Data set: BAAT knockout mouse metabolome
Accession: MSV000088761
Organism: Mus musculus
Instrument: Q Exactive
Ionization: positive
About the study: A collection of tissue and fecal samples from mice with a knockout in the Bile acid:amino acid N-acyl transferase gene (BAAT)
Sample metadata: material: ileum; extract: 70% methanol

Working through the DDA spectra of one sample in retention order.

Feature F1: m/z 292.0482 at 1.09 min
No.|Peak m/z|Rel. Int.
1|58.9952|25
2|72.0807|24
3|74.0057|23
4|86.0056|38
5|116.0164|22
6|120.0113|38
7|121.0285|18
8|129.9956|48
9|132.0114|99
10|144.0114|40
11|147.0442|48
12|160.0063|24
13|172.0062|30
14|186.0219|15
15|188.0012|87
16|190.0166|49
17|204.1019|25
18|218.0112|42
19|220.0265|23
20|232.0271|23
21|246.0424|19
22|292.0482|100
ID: Ion formula probably C10H14NO7S+. Likely class: Carboxylic acids and derivatives.
Peak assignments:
58.9952 C2H3S+
72.0807 C4H10N+
74.0057 C2H4NS+
86.0056 C3H4NS+
116.0164 C4H6NOS+
120.0113 C3H6NO2S+
121.0285 C7H5O2+
129.9956 C4H4NO2S+
132.0114 C4H6NO2S+
144.0114 C5H6NO2S+
147.0442 C9H7O2+
160.0063 C5H6NO3S+
172.0062 C6H6NO3S+
186.0219 C7H8NO3S+
188.0012 C6H6NO4S+
190.0166 C6H8NO4S+
218.0112 C7H8NO5S+ (C3H6O2 lost)
220.0265 C7H10NO5S+ (C3H4O2 lost)
232.0271 C8H10NO5S+ (C2H4O2 lost)
246.0424 C9H12NO5S+ (CH2O2 lost)
292.0482 C10H14NO7S+ precursor

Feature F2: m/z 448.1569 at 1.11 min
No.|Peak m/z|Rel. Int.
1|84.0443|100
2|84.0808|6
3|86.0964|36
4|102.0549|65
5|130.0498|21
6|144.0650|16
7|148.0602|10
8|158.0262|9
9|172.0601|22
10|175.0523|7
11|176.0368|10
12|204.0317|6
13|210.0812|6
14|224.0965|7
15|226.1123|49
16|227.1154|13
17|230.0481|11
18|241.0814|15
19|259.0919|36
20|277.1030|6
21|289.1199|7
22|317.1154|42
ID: Ion C17H26N3O11+, likely [M+H]+ of C17H25N3O11; structure open.
Peak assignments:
84.0443 C4H6NO+
84.0808 C5H10N+
86.0964 C5H12N+
102.0549 C4H8NO2+
130.0498 C5H8NO3+
144.0650 C6H10NO3+
148.0602 C5H10NO4+
172.0601 C7H10NO4+
241.0814 C10H13N2O5+
259.0919 C10H15N2O6+
277.1030 C10H17N2O7+
Candidates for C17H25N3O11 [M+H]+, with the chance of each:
CC(=O)NC(CCC(=O)O)C(=O)NC(CCC(=O)O)C(=O)NC(CCC(=O)O)C(=O)O (in silico) (0.20)
other (0.80)

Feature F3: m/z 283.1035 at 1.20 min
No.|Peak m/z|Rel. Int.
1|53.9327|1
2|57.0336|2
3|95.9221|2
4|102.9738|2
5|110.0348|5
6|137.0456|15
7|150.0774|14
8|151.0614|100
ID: Ion C11H15N4O5+, likely [M+H]+ of C11H14N4O5; structure open.
Peak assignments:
110.0348 C4H4N3O+
137.0456 C5H5N4O+
151.0614 C6H7N4O+
Candidates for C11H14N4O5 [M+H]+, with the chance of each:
1-Methylinosine, Cn1cnc2c(ncn2C2OC(CO)C(O)C2O)c1=O (0.06)
6-O-methylinosine, COc1ncnc2c1ncn2C1OC(CO)C(O)C1O (0.05)
other (0.89)

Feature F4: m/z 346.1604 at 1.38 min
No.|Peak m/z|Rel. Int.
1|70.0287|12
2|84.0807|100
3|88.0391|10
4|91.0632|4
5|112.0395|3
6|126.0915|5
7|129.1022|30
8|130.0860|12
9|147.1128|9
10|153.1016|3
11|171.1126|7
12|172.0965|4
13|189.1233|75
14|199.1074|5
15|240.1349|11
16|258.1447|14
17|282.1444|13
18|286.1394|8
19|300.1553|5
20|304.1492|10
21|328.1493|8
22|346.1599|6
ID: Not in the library, but it fragments like N5-Acetyl-N2-gamma-L-glutamyl-L-ornithine (CC(=O)NCCCC(NC(=O)CCC(N)C(=O)O)C(=O)O) offset by +42.0106 = +C2H2O. 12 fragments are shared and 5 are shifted. Likely C14H23N3O7, observed as [M+H]+. The link is tentative.
Peak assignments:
70.0287 C3H4NO+
84.0807 C5H10N+
88.0391 C3H6NO2+
112.0395 C5H6NO2+
126.0915 C7H12NO+
129.1022 C6H13N2O+
130.0860 C6H12NO2+
147.1128 C6H15N2O2+
153.1016 C8H13N2O+
171.1126 C8H15N2O2+
172.0965 C8H14NO3+
189.1233 C8H17N2O3+
199.1074 C9H15N2O3+
240.1349 C11H18N3O3+
258.1447 C11H20N3O4+ (C3H4O3 lost)
282.1444 C13H20N3O4+ (CH2O2 + H2O lost)
286.1394 C12H20N3O5+ (C2H4O2 lost)
300.1553 C13H22N3O5+ (CH2O2 lost)
304.1492 C12H22N3O6+ (C2H2O lost)
328.1493 C14H22N3O6+ (H2O lost)
346.1599 C14H24N3O7+ precursor

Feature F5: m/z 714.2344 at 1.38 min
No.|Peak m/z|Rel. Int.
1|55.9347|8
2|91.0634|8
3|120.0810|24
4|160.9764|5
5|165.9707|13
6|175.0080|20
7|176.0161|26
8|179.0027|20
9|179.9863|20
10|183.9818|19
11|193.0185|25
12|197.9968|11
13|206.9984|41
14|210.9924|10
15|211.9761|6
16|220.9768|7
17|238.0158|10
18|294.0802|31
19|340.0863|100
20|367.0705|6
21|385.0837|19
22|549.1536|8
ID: Unknown.

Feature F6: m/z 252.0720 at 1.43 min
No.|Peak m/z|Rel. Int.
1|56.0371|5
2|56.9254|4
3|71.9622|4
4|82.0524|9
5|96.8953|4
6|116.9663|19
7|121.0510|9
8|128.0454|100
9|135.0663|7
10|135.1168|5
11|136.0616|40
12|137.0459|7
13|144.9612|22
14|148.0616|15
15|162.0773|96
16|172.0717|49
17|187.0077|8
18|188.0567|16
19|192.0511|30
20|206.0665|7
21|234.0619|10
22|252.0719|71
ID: The ion is C9H10N5O4+. Likely class: Carboxylic acids and derivatives.
Peak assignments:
121.0510 C5H5N4+
128.0454 C4H6N3O2+
135.0663 C6H7N4+
136.0616 C5H6N5+
137.0459 C5H5N4O+
148.0616 C6H6N5+
162.0773 C7H8N5+ (C2H2O4 lost)
188.0567 C8H6N5O+ (CH2O2 + H2O lost)
192.0511 C7H6N5O2+ (C2H4O2 lost)
206.0665 C8H8N5O2+ (CH2O2 lost)
234.0619 C9H8N5O3+ (H2O lost)
252.0719 C9H10N5O4+ precursor

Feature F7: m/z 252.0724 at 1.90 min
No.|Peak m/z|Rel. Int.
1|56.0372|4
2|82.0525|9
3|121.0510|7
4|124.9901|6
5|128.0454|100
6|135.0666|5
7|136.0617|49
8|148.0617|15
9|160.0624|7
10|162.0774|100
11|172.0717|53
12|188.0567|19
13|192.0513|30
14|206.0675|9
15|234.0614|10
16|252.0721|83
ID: The ion is C9H10N5O4+. Likely class: Carboxylic acids and derivatives.
Peak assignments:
121.0510 C5H5N4+
128.0454 C4H6N3O2+
135.0666 C6H7N4+
136.0617 C5H6N5+
148.0617 C6H6N5+
160.0624 C7H6N5+ (C2H4O4 lost)
162.0774 C7H8N5+ (C2H2O4 lost)
188.0567 C8H6N5O+ (CH2O2 + H2O lost)
192.0513 C7H6N5O2+ (C2H4O2 lost)
206.0675 C8H8N5O2+ (CH2O2 lost)
234.0614 C9H8N5O3+ (H2O lost)
252.0721 C9H10N5O4+ precursor

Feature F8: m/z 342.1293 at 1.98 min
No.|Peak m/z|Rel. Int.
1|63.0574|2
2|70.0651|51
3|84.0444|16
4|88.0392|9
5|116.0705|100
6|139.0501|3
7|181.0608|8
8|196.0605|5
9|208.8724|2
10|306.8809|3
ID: Ion C14H20N3O7+, likely [M+H]+ of C14H19N3O7; structure open.
Peak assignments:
70.0651 C4H8N+
84.0444 C4H6NO+
88.0392 C3H6NO2+
116.0705 C5H10NO2+
181.0608 C8H9N2O3+
196.0605 C9H10NO4+
Candidates, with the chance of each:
O=C(O)CC(NC(=O)C1CCC(=O)N1)C(=O)N1CCCC1C(=O)O as [M+H]+ (in silico) (0.21)
Glu-Asp-Pro, NC(CCC(=O)O)C(=O)NC(CC(=O)O)C(=O)N1CCCC1C(=O)O as [M+H-H2O]+ (0.03)
other (0.76)

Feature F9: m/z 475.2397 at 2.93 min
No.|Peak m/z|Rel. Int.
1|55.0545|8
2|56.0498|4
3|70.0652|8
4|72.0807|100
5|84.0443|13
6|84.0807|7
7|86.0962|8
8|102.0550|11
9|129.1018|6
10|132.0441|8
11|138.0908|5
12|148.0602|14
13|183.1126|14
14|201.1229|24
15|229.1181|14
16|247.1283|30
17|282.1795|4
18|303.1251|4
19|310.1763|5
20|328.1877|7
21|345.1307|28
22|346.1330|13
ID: Ion C20H35N4O9+, likely [M+H]+ of C20H34N4O9; structure open. Likely class: Polypeptides.
Peak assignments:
55.0545 C4H7+
70.0652 C4H8N+
72.0807 C4H10N+
84.0443 C4H6NO+
84.0807 C5H10N+
86.0962 C5H12N+
102.0550 C4H8NO2+
129.1018 C6H13N2O+
132.0441 C8H6NO+
138.0908 C8H12NO+
148.0602 C5H10NO4+
183.1126 C9H15N2O2+
201.1229 C9H17N2O3+
229.1181 C10H17N2O4+
247.1283 C10H19N2O5+
310.1763 C15H24N3O4+
345.1307 C17H19N3O5+•
Candidates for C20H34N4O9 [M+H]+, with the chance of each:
CC(C)C(NC(=O)C(N)CCC(=O)O)C(=O)NC(C(=O)NC(CCC(=O)O)C(=O)O)C(C)C (in silico) (0.20)
other (0.80)

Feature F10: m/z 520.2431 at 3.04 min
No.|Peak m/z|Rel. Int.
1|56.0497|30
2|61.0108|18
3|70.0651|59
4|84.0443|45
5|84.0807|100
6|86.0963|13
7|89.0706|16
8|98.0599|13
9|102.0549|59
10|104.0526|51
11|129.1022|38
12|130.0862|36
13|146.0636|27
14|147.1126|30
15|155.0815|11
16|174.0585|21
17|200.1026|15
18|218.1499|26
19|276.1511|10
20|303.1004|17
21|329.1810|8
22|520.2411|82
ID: Ion C21H38N5O8S+, likely [M+H]+ of C21H37N5O8S; structure open. Likely class: Polypeptides.
Peak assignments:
56.0497 C3H6N+
61.0108 C2H5S+
70.0651 C4H8N+
84.0443 C4H6NO+
84.0807 C5H10N+
86.0963 C5H12N+
89.0706 C3H9N2O+
98.0599 C5H8NO+
102.0549 C4H8NO2+
104.0526 C4H10NS+
129.1022 C6H13N2O+
130.0862 C6H12NO2+
146.0636 C6H12NOS+
147.1126 C6H15N2O2+
155.0815 C7H11N2O2+
174.0585 C7H12NO2S+
200.1026 C8H14N3O3+
218.1499 C9H20N3O3+
303.1004 C12H19N2O5S+
329.1810 C14H25N4O5+
520.2411 C21H38N5O8S+ precursor
Candidates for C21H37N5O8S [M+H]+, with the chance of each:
CSCCC(NC(C)=O)C(=O)NC(CCC(=O)O)C(=O)NC(C)C(=O)NC(CCCCN)C(=O)O (in silico) (0.22)
other (0.78)

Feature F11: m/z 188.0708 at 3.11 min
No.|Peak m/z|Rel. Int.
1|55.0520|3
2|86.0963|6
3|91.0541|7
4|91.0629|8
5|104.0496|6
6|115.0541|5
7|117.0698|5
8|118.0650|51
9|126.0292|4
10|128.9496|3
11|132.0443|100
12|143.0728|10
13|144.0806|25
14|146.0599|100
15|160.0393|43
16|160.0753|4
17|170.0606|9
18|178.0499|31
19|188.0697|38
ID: The ion is C11H10NO2+. Likely class: Indoles and derivatives. May be an in-source fragment.
Peak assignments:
91.0541 C7H7+ (C4H3NO2 lost)
104.0496 C7H6N+ (C4H4O2 lost)
115.0541 C9H7+ (C2H3NO2 lost)
117.0698 C9H9+ (C2HNO2 lost)
118.0650 C8H8N+ (C3H2O2 lost)
132.0443 C8H6NO+ (C3H4O lost)
143.0728 C10H9N+•
144.0806 C10H10N+ (CO2 lost)
146.0599 C9H8NO+ (C2H2O lost)
160.0393 C9H6NO2+ (C2H4 lost)
170.0606 C11H8NO+ (H2O lost)
188.0697 C11H10NO2+ precursor

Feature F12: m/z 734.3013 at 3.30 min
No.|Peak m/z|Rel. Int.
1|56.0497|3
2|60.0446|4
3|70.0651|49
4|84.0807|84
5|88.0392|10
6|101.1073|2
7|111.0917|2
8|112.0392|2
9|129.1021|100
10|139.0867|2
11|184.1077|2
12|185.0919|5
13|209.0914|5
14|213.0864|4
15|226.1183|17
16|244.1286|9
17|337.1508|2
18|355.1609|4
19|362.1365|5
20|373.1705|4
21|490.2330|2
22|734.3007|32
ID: The ion is C29H48N7O13S+. Likely class: Polypeptides.
Peak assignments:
60.0446 C2H6NO+
70.0651 C4H8N+
84.0807 C5H10N+
88.0392 C3H6NO2+
129.1021 C6H13N2O+
185.0919 C8H13N2O3+
209.0914 C10H13N2O3+
213.0864 C9H13N2O4+
226.1183 C10H16N3O3+
244.1286 C10H18N3O4+
734.3007 C29H48N7O13S+ precursor

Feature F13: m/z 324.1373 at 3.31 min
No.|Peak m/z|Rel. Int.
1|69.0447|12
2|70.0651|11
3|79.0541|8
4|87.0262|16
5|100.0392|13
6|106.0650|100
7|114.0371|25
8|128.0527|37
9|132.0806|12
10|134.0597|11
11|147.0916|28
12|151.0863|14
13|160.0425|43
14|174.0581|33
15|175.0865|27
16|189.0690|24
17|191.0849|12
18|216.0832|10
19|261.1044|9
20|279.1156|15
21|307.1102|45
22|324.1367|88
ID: The ion is C15H22N3O3S+. Likely class: Carboxylic acids and derivatives.
Peak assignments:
69.0447 C3H5N2+
70.0651 C4H8N+
79.0541 C6H7+
87.0262 C4H7S+
100.0392 C4H6NO2+
106.0650 C7H8N+
114.0371 C5H8NS+
128.0527 C6H10NS+
132.0806 C9H10N+
134.0597 C8H8NO+
147.0916 C9H11N2+
151.0863 C8H11N2O+
160.0425 C6H10NO2S+
174.0581 C7H12NO2S+
175.0865 C10H11N2O+
189.0690 C7H13N2O2S+
191.0849 C7H15N2O2S+
216.0832 C13H14NS+
261.1044 C14H17N2OS+ (CH5NO2 lost)
279.1156 C14H19N2O2S+ (CH3NO lost)
307.1102 C15H19N2O3S+ (NH3 lost)
324.1367 C15H22N3O3S+ precursor

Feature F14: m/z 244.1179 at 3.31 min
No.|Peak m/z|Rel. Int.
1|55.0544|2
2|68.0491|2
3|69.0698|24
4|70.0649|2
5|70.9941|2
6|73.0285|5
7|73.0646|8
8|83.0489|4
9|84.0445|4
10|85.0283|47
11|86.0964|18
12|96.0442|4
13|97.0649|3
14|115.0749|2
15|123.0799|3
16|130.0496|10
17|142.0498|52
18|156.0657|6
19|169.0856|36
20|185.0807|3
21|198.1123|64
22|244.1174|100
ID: Ion C11H18NO5+, likely [M+H]+ of C11H17NO5; structure open. Likely class: Carboxylic acids and derivatives.
Peak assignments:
69.0698 C5H9+
73.0285 C3H5O2+
73.0646 C4H9O+
83.0489 C5H7O+
84.0445 C4H6NO+
85.0283 C4H5O2+
86.0964 C5H12N+
96.0442 C5H6NO+
97.0649 C6H9O+
123.0799 C8H11O+
130.0496 C5H8NO3+
142.0498 C6H8NO3+
156.0657 C7H10NO3+ (C4H8O2 lost)
169.0856 C9H13O3+ (C2H5NO2 lost)
185.0807 C9H13O4+ (C2H5NO lost)
198.1123 C10H16NO3+ (CH2O2 lost)
244.1174 C11H18NO5+ precursor
Candidates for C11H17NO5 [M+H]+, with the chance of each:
CC(C)CC(C(=O)O)N1CC(C(=O)O)CC1=O (0.37)
CCC(C)C(C(=O)O)N1CC(C(=O)O)CC1=O (0.05)
other (0.58)

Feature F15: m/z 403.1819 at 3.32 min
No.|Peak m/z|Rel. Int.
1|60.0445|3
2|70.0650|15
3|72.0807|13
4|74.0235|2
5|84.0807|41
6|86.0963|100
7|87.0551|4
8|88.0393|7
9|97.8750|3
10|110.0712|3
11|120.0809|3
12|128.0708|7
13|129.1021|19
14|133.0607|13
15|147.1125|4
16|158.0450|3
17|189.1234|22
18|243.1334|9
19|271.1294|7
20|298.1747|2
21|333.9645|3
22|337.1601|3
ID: Ion C16H27N4O8+, likely [M+H]+ of C16H26N4O8; structure open. Likely class: Polypeptides.
Peak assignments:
70.0650 C4H8N+
72.0807 C4H10N+
84.0807 C5H10N+
86.0963 C5H12N+
88.0393 C3H6NO2+
128.0708 C6H10NO2+
129.1021 C6H13N2O+
133.0607 C4H9N2O3+
147.1125 C6H15N2O2+
189.1234 C8H17N2O3+
243.1334 C11H19N2O4+
271.1294 C12H19N2O5+

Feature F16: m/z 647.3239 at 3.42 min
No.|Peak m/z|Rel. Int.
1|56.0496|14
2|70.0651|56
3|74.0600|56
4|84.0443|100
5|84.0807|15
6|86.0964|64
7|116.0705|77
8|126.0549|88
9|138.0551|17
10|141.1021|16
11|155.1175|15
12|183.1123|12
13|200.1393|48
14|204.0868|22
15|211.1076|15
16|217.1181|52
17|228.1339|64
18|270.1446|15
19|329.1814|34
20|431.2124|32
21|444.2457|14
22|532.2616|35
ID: Ion C27H47N6O12+, likely [M+H]+ of C27H46N6O12; structure open.
Peak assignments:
56.0496 C3H6N+
70.0651 C4H8N+
74.0600 C3H8NO+
84.0443 C4H6NO+
84.0807 C5H10N+
86.0964 C5H12N+
116.0705 C5H10NO2+
126.0549 C6H8NO2+
138.0551 C7H8NO2+
141.1021 C7H13N2O+
155.1175 C8H15N2O+
183.1123 C9H15N2O2+
200.1393 C9H18N3O2+
204.0868 C8H14NO5+
211.1076 C10H15N2O3+
217.1181 C9H17N2O4+
228.1339 C10H18N3O3+
270.1446 C12H20N3O4+
444.2457 C19H34N5O7+
532.2616 C22H38N5O10+

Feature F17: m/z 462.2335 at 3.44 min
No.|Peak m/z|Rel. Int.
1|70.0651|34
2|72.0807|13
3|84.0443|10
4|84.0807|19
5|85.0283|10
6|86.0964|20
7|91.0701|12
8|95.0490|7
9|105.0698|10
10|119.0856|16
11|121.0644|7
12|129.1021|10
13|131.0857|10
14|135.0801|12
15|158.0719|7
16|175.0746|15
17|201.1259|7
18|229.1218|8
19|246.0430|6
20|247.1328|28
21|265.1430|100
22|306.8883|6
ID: The ion is C21H36NO10+. Likely class: Prenol lipids.
Peak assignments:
85.0283 C4H5O2+
95.0490 C6H7O+
105.0698 C8H9+
119.0856 C9H11+
121.0644 C8H9O+
131.0857 C10H11+
135.0801 C9H11O+
175.0746 C11H11O2+
229.1218 C15H17O2+
247.1328 C15H19O3+
265.1430 C15H21O4+

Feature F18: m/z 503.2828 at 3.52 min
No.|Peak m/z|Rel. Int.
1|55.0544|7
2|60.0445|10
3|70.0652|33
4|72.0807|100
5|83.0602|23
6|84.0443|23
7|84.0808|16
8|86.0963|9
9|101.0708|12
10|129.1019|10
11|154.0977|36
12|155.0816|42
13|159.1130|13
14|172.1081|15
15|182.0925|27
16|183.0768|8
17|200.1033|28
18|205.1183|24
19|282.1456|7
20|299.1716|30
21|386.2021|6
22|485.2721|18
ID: Ion C21H39N6O8+, likely [M+H]+ of C21H38N6O8; structure open. Likely class: Carboxylic acids and derivatives.
Peak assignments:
55.0544 C4H7+
60.0445 C2H6NO+
70.0652 C4H8N+
72.0807 C4H10N+
83.0602 C4H7N2+
84.0443 C4H6NO+
84.0808 C5H10N+
86.0963 C5H12N+
101.0708 C4H9N2O+
129.1019 C6H13N2O+
154.0977 C7H12N3O+
155.0816 C7H11N2O2+
159.1130 C7H15N2O2+
172.1081 C7H14N3O2+
182.0925 C8H12N3O2+
183.0768 C8H11N2O3+
200.1033 C8H14N3O3+
205.1183 C8H17N2O4+
299.1716 C13H23N4O4+
386.2021 C16H28N5O6+
485.2721 C21H37N6O7+ (H2O lost)
Candidates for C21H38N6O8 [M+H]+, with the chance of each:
CC(NC(=O)C(N)CCC(N)=O)C(=O)NC(C(=O)NC(CO)C(=O)NC(C(=O)O)C(C)C)C(C)C (in silico) (0.22)
other (0.78)

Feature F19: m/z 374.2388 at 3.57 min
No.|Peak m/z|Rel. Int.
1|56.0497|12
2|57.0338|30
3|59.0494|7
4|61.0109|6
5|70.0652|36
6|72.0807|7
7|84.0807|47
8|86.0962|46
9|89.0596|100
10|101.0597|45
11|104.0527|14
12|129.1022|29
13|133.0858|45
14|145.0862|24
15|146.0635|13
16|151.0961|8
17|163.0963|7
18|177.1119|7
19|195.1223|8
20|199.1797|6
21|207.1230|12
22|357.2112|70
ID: The ion is C15H36NO9+.
Peak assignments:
57.0338 C3H5O+
59.0494 C3H7O+
89.0596 C4H9O2+
101.0597 C5H9O2+
133.0858 C6H13O3+
145.0862 C7H13O3+
151.0961 C6H15O4+
163.0963 C7H15O4+
177.1119 C8H17O4+
195.1223 C8H19O5+
357.2112 C15H33O9+ (NH3 lost)

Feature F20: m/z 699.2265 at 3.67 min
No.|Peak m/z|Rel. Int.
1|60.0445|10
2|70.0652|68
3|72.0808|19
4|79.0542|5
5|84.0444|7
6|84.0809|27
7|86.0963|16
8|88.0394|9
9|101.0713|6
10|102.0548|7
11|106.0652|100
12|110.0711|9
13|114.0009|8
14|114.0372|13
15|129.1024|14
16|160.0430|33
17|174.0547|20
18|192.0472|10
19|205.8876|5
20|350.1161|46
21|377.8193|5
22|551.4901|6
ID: The ion is C32H39N6O8S2+.
Peak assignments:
60.0445 C2H6NO+
70.0652 C4H8N+
72.0808 C4H10N+
79.0542 C6H7+
84.0444 C4H6NO+
84.0809 C5H10N+
86.0963 C5H12N+
88.0394 C3H6NO2+
101.0713 C4H9N2O+
102.0548 C4H8NO2+
106.0652 C7H8N+
110.0711 C5H8N3+
114.0009 C4H4NOS+
114.0372 C5H8NS+
129.1024 C6H13N2O+
160.0430 C6H10NO2S+
174.0547 C10H8NO2+
192.0472 C10H10NOS+
Candidates, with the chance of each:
CC1(C)SC(C(NC(=O)C(N)c2ccccc2)C(=O)NC(C(=O)NC2C(=O)N3C2SC(C)(C)C3C(=O)O)c2ccccc2)NC1C(=O)O as [M+H]+ (0.30)
Ampicillin, CC1(C)SC2C(NC(=O)C(N)c3ccccc3)C(=O)N2C1C(=O)O as [2M+H]+ (0.28)
other (0.42)

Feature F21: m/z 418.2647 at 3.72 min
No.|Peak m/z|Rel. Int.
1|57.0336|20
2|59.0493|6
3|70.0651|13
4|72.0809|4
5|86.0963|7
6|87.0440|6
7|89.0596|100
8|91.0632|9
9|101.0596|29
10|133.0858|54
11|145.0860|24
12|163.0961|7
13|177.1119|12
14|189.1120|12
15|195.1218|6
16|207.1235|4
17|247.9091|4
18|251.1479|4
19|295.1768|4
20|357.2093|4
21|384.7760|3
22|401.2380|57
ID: Ion C17H40NO10+, likely [M+NH4]+ of C17H36O10; structure open. Likely class: Glycerolipids.
Peak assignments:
57.0336 C3H5O+
59.0493 C3H7O+
87.0440 C4H7O2+
89.0596 C4H9O2+
101.0596 C5H9O2+
133.0858 C6H13O3+
145.0860 C7H13O3+
163.0961 C7H15O4+
177.1119 C8H17O4+
189.1120 C9H17O4+
195.1218 C8H19O5+
401.2380 C17H37O10+ (NH3 lost)
Candidates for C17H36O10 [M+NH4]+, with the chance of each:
OCCOCCOCCOCCOCCOCC(O)COCCOCCO (in silico) (0.08)
OCCOCCOCCOCCOCC(O)COCCOCCOCCO (in silico) (0.07)
other (0.85)

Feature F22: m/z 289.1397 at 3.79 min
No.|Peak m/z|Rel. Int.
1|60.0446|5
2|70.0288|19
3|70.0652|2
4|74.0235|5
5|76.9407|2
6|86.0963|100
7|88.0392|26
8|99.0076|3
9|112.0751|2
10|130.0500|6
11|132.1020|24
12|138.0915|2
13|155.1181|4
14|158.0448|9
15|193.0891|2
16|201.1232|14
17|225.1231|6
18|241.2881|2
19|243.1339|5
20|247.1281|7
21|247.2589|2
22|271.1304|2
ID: Ion C12H21N2O6+, likely [M+H]+ of C12H20N2O6; structure open. Likely class: Carboxylic acids and derivatives.
Peak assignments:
60.0446 C2H6NO+
70.0288 C3H4NO+
74.0235 C2H4NO2+
86.0963 C5H12N+
88.0392 C3H6NO2+
130.0500 C5H8NO3+
132.1020 C6H14NO2+
158.0448 C6H8NO4+
201.1232 C9H17N2O3+ (C3H4O3 lost)
225.1231 C11H17N2O3+ (CH2O2 + H2O lost)
243.1339 C11H19N2O4+ (CH2O2 lost)
247.1281 C10H19N2O5+ (C2H2O lost)

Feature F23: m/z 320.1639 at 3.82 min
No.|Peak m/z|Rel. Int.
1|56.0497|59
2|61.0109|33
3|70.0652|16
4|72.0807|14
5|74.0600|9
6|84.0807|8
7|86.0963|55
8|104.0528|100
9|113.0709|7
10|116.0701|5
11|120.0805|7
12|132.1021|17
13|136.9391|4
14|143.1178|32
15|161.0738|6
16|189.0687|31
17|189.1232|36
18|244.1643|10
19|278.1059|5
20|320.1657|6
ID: Ion C13H26N3O4S+, likely [M+H]+ of C13H25N3O4S; structure open. Likely class: Carboxylic acids and derivatives.
Peak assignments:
56.0497 C3H6N+
61.0109 C2H5S+
70.0652 C4H8N+
72.0807 C4H10N+
74.0600 C3H8NO+
84.0807 C5H10N+
86.0963 C5H12N+
104.0528 C4H10NS+
113.0709 C5H9N2O+
116.0701 C5H10NO2+
120.0805 C8H10N+
132.1021 C6H14NO2+
143.1178 C7H15N2O+
161.0738 C6H13N2OS+
189.0687 C7H13N2O2S+
189.1232 C8H17N2O3+
320.1657 C13H26N3O4S+ precursor

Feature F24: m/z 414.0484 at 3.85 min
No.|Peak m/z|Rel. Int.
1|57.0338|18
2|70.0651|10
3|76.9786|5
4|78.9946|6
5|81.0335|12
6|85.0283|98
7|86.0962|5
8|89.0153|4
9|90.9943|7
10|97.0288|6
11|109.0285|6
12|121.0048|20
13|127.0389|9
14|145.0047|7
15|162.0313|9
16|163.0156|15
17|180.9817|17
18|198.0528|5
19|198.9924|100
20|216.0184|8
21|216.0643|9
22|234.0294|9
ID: The ion is C12H23Cl3NO8+. Likely class: Organooxygen compounds.
Peak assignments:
57.0338 C3H5O+
76.9786 C2H2ClO+
78.9946 C2H4ClO+
81.0335 C5H5O+
85.0283 C4H5O2+
89.0153 C4H6Cl+
90.9943 C3H4ClO+
97.0288 C5H5O2+
109.0285 C6H5O2+
121.0048 C4H6ClO2+
127.0389 C6H7O3+
145.0047 C6H6ClO2+
162.0313 C6H9ClNO2+
163.0156 C6H8ClO3+
180.9817 C6H7Cl2O2+
198.0528 C6H13ClNO4+
198.9924 C6H9Cl2O3+
216.0184 C6H12Cl2NO3+
234.0294 C6H14Cl2NO4+

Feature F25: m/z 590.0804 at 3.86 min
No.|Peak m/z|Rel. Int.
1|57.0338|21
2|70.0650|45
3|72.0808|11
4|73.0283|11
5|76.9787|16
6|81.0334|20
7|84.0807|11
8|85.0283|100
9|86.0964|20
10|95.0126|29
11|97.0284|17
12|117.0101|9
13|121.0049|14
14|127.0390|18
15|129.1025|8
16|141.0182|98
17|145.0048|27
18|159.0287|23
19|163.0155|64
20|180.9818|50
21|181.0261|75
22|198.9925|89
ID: The ion is C18H31Cl3NO14+. Likely class: Organooxygen compounds.
Peak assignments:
57.0338 C3H5O+
73.0283 C3H5O2+
76.9787 C2H2ClO+
81.0334 C5H5O+
85.0283 C4H5O2+
95.0126 C5H3O2+
97.0284 C5H5O2+
117.0101 C5H6ClO+
121.0049 C4H6ClO2+
127.0390 C6H7O3+
141.0182 C6H5O4+
145.0048 C6H6ClO2+
159.0287 C6H7O5+
163.0155 C6H8ClO3+
180.9818 C6H7Cl2O2+
181.0261 C6H10ClO4+
198.9925 C6H9Cl2O3+
